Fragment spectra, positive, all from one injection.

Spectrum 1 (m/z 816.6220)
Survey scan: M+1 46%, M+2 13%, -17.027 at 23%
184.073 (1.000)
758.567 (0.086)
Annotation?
Unknown. Observed at 698 s. CE 30.

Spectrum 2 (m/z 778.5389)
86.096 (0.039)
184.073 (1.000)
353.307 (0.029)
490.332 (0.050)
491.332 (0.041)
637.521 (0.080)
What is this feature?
Composition C44H77NO8P+; not identified further. Likely class: Glycerophospholipids. Observed at 697 s. CE 30.
Peak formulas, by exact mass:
  184.073 C5H15NO4P+

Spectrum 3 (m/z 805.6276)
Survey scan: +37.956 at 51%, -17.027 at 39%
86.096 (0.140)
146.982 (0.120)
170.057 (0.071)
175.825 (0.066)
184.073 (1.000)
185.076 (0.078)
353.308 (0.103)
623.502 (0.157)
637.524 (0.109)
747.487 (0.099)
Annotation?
Not annotated. Observed at 697 s. CE 30.

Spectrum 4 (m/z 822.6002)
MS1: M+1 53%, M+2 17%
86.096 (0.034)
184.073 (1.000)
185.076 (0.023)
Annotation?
Best ion formula, uncertain: C47H85NO8P+. Observed at 692 s. CE 30.
Peak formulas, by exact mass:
  184.073 C5H15NO4P+

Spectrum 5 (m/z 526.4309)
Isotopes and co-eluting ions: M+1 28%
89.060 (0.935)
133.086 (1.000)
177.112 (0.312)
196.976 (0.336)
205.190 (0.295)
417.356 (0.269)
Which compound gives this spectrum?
Ion C27H60NO8+, likely [M+NH4]+ of C27H56O8; structure open. Observed at 691 s. CE 30.
Possible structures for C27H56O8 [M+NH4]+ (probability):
  CCCCCCCCCCCCCOCCOCCOCCOCCOCCOCCOCCO (0.19)
  CCCCCCCCCCCC(C)OCCOCCOCCOCCOCCOCCOCCO (in silico) (0.10)
  none of these (0.71)
Peak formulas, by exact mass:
  417.356 C24H49O5+

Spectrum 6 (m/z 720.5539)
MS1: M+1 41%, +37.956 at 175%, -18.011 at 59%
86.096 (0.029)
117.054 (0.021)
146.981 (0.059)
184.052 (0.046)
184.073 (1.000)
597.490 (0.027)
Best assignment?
Lipid PC 31:0 (C39H78NO8P, [M+H]+); chains and positions are not fixed. Observed at 699 s. CE 30.
Peak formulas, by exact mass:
  184.073 C5H15NO4P+

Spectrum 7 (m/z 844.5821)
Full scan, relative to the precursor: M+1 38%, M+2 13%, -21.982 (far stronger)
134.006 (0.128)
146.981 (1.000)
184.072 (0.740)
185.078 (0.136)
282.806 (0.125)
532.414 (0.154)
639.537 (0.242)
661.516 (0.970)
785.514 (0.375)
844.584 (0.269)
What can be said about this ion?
Ion C47H84NNaO8P+, likely [M+Na]+ of C47H84NO8P; structure open. Likely class: Glycerophospholipids. Observed at 703 s. CE 30.
Peak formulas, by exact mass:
  134.006 CH5NNaO5+
  146.981 C2H5NaO4P+
  639.537 C45H69NO+•
  844.584 C47H84NNaO8P+ precursor

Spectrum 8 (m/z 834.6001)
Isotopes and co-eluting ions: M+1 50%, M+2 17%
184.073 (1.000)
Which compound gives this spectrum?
Lipid PC 40:6 (C48H84NO8P, [M+H]+); chains and positions are not fixed. Observed at 690 s. CE 30.
Peak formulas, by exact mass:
  184.073 C5H15NO4P+

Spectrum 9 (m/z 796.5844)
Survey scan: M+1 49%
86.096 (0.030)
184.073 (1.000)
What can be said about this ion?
Best ion formula, uncertain: C45H83NO8P+. Observed at 699 s. CE 30.
Peak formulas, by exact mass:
  184.073 C5H15NO4P+

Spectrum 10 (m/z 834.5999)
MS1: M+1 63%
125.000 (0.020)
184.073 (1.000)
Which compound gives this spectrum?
Lipid PC 40:6 (C48H84NO8P, [M+H]+); chains and positions are not fixed. Observed at 696 s. CE 30.
Peak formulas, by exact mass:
  184.073 C5H15NO4P+

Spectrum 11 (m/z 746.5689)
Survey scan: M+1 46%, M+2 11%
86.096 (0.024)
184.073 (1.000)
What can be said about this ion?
Lipid PC 33:1 (C41H80NO8P, [M+H]+); chains and positions are not fixed. Observed at 693 s. CE 30.
Peak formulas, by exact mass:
  184.073 C5H15NO4P+

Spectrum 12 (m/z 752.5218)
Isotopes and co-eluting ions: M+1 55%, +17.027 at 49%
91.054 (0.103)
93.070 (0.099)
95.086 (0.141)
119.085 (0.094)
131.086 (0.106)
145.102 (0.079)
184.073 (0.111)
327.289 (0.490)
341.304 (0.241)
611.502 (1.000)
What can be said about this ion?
Composition C42H75NO8P+; not identified further. Observed at 690 s. CE 30.
Peak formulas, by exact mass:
  91.054 C7H7+
  93.070 C7H9+
  95.086 C7H11+
  119.085 C9H11+
  131.086 C10H11+
  145.102 C11H13+
  184.073 C5H15NO4P+
  327.289 C20H39O3+
  341.304 C21H41O3+
  611.502 C40H67O4+

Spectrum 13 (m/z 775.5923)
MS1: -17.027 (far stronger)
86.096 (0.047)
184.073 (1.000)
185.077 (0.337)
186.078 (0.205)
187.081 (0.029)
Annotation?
No confident match or formula. Observed at 696 s. CE 30.

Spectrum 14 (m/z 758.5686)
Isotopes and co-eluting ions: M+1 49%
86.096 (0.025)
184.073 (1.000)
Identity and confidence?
Lipid PC 34:2 (C42H80NO8P, [M+H]+); chains and positions are not fixed. Observed at 704 s. CE 30.
Peak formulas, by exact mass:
  184.073 C5H15NO4P+

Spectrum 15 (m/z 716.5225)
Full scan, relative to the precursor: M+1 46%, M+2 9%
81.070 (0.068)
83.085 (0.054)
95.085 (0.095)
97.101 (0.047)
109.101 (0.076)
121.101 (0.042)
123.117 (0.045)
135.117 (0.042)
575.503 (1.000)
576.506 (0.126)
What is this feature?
Lipid: PE 34:2 (C39H74NO8P, [M+H]+). Only the total of carbons and double bonds is known. Observed at 701 s. CE 30.
Peak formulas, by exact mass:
  81.070 C6H9+
  83.085 C6H11+
  95.085 C7H11+
  97.101 C7H13+
  109.101 C8H13+
  121.101 C9H13+
  123.117 C9H15+
  135.117 C10H15+
  575.503 C37H67O4+

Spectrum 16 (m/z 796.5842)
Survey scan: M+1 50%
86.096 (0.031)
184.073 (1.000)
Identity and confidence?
Best ion formula, uncertain: C45H83NO8P+. Observed at 693 s. CE 30.
Peak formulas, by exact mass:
  184.073 C5H15NO4P+

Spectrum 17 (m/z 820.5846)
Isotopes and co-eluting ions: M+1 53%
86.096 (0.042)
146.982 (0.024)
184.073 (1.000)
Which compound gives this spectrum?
Ion C47H83NO8P+, likely [M+H]+ of C47H82NO8P; structure open. Likely class: Glycerophospholipids. Observed at 695 s. CE 30.
Peak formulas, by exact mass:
  86.096 C5H12N+
  184.073 C5H15NO4P+

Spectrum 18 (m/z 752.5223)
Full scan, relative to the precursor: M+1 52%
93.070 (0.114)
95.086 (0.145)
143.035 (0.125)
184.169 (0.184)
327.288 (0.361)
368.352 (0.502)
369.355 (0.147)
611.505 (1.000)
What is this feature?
phosphatidylethanolamine; PE 37:5; C42H74NO8P; [M+H]+. Sum composition; the individual chains are not resolved. Observed at 696 s. CE 30.
Peak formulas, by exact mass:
  93.070 C7H9+
  95.086 C7H11+
  184.169 C11H22NO+
  327.288 C20H39O3+
  368.352 C23H46NO2+

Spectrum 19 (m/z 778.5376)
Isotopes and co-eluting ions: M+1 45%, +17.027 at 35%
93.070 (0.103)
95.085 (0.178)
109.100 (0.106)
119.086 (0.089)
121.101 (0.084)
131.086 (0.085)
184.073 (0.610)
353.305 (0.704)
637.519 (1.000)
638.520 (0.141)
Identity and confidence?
Composition C44H77NO8P+; not identified further. Likely class: Glycerophospholipids. Observed at 703 s. CE 30.
Peak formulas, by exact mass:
  93.070 C7H9+
  95.085 C7H11+
  109.100 C8H13+
  119.086 C9H11+
  121.101 C9H13+
  131.086 C10H11+
  184.073 C5H15NO4P+
  353.305 C22H41O3+
  637.519 C42H69O4+

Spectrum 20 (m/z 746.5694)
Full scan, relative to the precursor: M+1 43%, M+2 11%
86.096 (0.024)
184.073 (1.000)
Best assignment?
Ion C41H81NO8P+, likely [M+H]+ of C41H80NO8P; structure open. Likely class: Glycerophospholipids. Observed at 699 s. CE 30.
Peak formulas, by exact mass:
  184.073 C5H15NO4P+

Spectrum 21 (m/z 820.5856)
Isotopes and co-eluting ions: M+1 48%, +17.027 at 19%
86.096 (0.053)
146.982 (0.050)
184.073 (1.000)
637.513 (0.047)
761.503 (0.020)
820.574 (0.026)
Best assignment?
Ion C47H83NO8P+, likely [M+H]+ of C47H82NO8P; structure open. Likely class: Glycerophospholipids. Observed at 701 s. CE 30.
Peak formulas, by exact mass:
  86.096 C5H12N+
  184.073 C5H15NO4P+
  820.574 C47H83NO8P+ precursor

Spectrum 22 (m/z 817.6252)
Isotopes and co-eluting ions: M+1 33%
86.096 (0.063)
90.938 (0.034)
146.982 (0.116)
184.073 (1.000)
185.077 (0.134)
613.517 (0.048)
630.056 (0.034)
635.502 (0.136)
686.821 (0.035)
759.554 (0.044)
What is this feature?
No annotation. Observed at 691 s. CE 30.

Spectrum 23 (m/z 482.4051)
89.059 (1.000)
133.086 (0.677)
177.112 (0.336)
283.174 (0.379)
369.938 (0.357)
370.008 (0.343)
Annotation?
Ion C25H56NO7+, likely [M+NH4]+ of C25H52O7; structure open. Likely class: Organooxygen compounds. Observed at 689 s. CE 30.
Possible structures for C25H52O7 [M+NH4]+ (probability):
  CCCCCCCCCCCCCOCCOCCOCCOCCOCCOCCO (0.28)
  CCCCCCCCCCCC(C)OCCOCCOCCOCCOCCOCCO (in silico) (0.06)
  none of these (0.66)
Peak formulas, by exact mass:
  283.174 C12H27O7+

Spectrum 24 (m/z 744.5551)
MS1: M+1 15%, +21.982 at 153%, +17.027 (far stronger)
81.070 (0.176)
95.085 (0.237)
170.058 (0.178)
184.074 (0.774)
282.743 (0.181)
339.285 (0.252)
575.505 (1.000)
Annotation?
Composition C41H79NO8P+; not identified further. Likely class: Glycerophospholipids. Observed at 695 s. CE 30.
Peak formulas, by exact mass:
  81.070 C6H9+
  95.085 C7H11+
  170.058 C4H13NO4P+
  184.074 C5H15NO4P+
  575.505 C40H65NO+•

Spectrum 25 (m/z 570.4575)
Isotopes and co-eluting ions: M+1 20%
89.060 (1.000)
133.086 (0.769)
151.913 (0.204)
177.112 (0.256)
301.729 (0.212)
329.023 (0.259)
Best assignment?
Ion C29H64NO9+, likely [M+NH4]+ of C29H60O9; structure open. Likely class: Organooxygen compounds. Observed at 703 s. CE 30.
Possible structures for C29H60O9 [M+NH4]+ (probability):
  CCCCCCCCCCCC(C)OCCOCCOCCOCCOCCOCCOCCOCCO (0.26)
  CCCCCCCCCCCCCOCCOCCOCCOCCOCCOCCOCCOCCO (0.14)
  CCCCCCCCCCC(CC)OCCOCCOCCOCCOCCOCCOCCOCCO (in silico) (0.04)
  CCCCCCC(CCCCCC)OCCOCCOCCOCCOCCOCCOCCOCCO (in silico) (0.03)
  none of these (0.53)
Peak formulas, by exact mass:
  89.060 C4H9O2+
  133.086 C6H13O3+
  177.112 C8H17O4+

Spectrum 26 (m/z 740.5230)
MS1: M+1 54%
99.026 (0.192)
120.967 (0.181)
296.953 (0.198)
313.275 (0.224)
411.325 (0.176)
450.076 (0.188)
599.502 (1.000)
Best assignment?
Fragments are those of a phosphatidylethanolamine. Mass fits PE 36:4, C41H74NO8P, as [M+H]+. Observed at 692 s. CE 30.
Peak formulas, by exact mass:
  120.967 C2H2O4P+
  313.275 C22H35N+•
  411.325 C28H43O2+
  599.502 C39H67O4+

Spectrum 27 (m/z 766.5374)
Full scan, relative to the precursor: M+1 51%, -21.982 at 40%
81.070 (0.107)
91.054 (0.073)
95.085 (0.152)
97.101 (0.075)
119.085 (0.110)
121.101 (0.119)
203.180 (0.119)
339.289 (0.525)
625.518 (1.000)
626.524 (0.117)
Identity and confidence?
Level 3: PE 38:5 | C43H76NO8P | [M+H]+. Observed at 699 s. CE 30.
Peak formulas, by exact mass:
  81.070 C6H9+
  91.054 C7H7+
  95.085 C7H11+
  97.101 C7H13+
  119.085 C9H11+
  121.101 C9H13+
  339.289 C21H39O3+
  625.518 C41H69O4+

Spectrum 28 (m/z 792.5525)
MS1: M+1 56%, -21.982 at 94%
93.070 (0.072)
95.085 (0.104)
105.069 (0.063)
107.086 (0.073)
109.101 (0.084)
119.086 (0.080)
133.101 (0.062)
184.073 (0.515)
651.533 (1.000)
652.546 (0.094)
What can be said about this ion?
Composition C45H79NO8P+; not identified further. Observed at 693 s. CE 30.
Peak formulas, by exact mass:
  93.070 C7H9+
  95.085 C7H11+
  105.069 C8H9+
  107.086 C8H11+
  109.101 C8H13+
  119.086 C9H11+
  133.101 C10H13+
  184.073 C5H15NO4P+
  651.533 C43H71O4+

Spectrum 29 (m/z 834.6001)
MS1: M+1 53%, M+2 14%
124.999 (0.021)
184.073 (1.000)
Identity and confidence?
Lipid PC 40:6 (C48H84NO8P, [M+H]+); chains and positions are not fixed. Observed at 702 s. CE 30.
Peak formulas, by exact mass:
  184.073 C5H15NO4P+

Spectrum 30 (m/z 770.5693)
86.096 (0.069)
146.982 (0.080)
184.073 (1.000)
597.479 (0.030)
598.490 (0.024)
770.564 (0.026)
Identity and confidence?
Ion C43H81NO8P+, likely [M+H]+ of C43H80NO8P; structure open. Likely class: Glycerophospholipids. Observed at 695 s. CE 30.
Peak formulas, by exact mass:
  86.096 C5H12N+
  184.073 C5H15NO4P+
  770.564 C43H81NO8P+ precursor

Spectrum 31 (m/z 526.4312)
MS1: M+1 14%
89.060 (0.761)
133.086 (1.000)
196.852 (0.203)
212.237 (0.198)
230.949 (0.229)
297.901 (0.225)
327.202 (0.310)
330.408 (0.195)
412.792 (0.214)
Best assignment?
Ion C27H60NO8+, likely [M+NH4]+ of C27H56O8; structure open. Likely class: Organooxygen compounds. Observed at 698 s. CE 30.
Possible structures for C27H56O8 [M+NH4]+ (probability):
  CCCCCCCCCCCCCOCCOCCOCCOCCOCCOCCOCCO (0.30)
  CC(C)CCCCCCCCCCOCCOCCOCCOCCOCCOCCOCCO (0.07)
  CCCCCCCCCCCC(C)OCCOCCOCCOCCOCCOCCOCCO (in silico) (0.04)
  none of these (0.59)
Peak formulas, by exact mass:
  212.237 C14H30N+

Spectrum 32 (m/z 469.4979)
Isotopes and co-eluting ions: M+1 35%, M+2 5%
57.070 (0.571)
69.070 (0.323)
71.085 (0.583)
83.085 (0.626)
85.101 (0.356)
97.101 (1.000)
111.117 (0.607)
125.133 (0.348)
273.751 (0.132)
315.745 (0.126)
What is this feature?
Ion C31H65O2+, likely [M+H]+ of C31H64O2; structure open. Likely class: Fatty Acyls. Observed at 701 s. CE 30.
Possible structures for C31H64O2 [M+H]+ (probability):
  hentriacontane-1,16-diol, CCCCCCCCCCCCCCCC(O)CCCCCCCCCCCCCCCO (0.08)
  OCCCCCCCCCCCCCCCCCCCCCCCCCCCCCCCO (in silico) (0.07)
  none of these (0.85)
Peak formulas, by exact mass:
  57.070 C4H9+
  69.070 C5H9+
  71.085 C5H11+
  83.085 C6H11+
  85.101 C6H13+
  97.101 C7H13+
  111.117 C8H15+
  125.133 C9H17+

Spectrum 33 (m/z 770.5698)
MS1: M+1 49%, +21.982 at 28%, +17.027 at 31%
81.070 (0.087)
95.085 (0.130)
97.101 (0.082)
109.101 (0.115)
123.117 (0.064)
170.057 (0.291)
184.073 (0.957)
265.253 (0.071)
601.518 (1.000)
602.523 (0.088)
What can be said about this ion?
Composition C43H81NO8P+; not identified further. Observed at 701 s. CE 30.
Peak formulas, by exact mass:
  81.070 C6H9+
  95.085 C7H11+
  97.101 C7H13+
  109.101 C8H13+
  123.117 C9H15+
  170.057 C4H13NO4P+
  184.073 C5H15NO4P+
  601.518 C39H69O4+

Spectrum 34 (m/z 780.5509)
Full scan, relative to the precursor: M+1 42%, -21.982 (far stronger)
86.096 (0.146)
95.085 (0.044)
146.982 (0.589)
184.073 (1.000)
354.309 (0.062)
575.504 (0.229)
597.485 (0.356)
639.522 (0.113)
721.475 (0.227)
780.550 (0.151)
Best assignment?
Composition C42H80NNaO8P+; not identified further. Likely class: Glycerophospholipids. Observed at 702 s. CE 30.
Peak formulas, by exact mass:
  86.096 C5H12N+
  95.085 C7H11+
  146.982 C2H5NaO4P+
  721.475 C39H71NaO8P+
  780.550 C42H80NNaO8P+ precursor

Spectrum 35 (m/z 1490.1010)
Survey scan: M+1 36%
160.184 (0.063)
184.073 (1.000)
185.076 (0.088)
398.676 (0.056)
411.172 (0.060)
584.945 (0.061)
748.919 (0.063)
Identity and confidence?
No annotation. Observed at 697 s. CE 30.

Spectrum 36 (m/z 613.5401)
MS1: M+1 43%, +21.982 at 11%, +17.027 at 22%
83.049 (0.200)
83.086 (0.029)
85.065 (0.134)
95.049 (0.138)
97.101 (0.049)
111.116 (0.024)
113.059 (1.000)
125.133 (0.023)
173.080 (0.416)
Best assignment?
Ion C37H73O6+, likely [M+H]+ of C37H72O6; structure open. Observed at 702 s. CE 30.
Possible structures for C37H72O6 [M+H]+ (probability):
  CC(=O)OC1CC(O)C(OC(C)CCCCCCCCCCCCCCCCCCCCCCCCCC(C)O)OC1C (in silico) (0.10)
  none of these (0.90)
Peak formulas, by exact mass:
  83.049 C5H7O+
  85.065 C5H9O+
  95.049 C6H7O+
  97.101 C7H13+
  113.059 C6H9O2+
  173.080 C8H13O4+

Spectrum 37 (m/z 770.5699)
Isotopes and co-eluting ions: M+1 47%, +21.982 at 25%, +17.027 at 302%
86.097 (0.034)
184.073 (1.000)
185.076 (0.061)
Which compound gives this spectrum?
Composition C43H81NO8P+; not identified further. Likely class: Glycerophospholipids. Observed at 689 s. CE 30.
Peak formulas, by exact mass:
  184.073 C5H15NO4P+

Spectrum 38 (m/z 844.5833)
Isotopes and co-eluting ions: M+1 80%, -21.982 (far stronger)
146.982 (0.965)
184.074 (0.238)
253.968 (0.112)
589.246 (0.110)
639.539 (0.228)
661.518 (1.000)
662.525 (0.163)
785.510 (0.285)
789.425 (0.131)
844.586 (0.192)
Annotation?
Ion C47H84NNaO8P+, likely [M+Na]+ of C47H84NO8P; structure open. Likely class: Glycerophospholipids. Observed at 697 s. CE 30.
Peak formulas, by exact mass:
  146.982 C2H5NaO4P+
  661.518 C44H69O4+
  844.586 C47H84NNaO8P+ precursor

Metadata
Organism or sample type: Caenorhabditis elegans
MS platform: Thermo Orbitrap ID-X Tribrid
Study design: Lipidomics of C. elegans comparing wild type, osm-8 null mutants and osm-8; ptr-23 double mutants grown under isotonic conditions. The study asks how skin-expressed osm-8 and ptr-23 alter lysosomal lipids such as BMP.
Genotype: wild type
Medium: NGM plates with OP50, 51 mM NaCl
Method: positive mode lipidomics, C18
Material: whole worms (day 1 adults)
Time: day 1 adult
Dataset: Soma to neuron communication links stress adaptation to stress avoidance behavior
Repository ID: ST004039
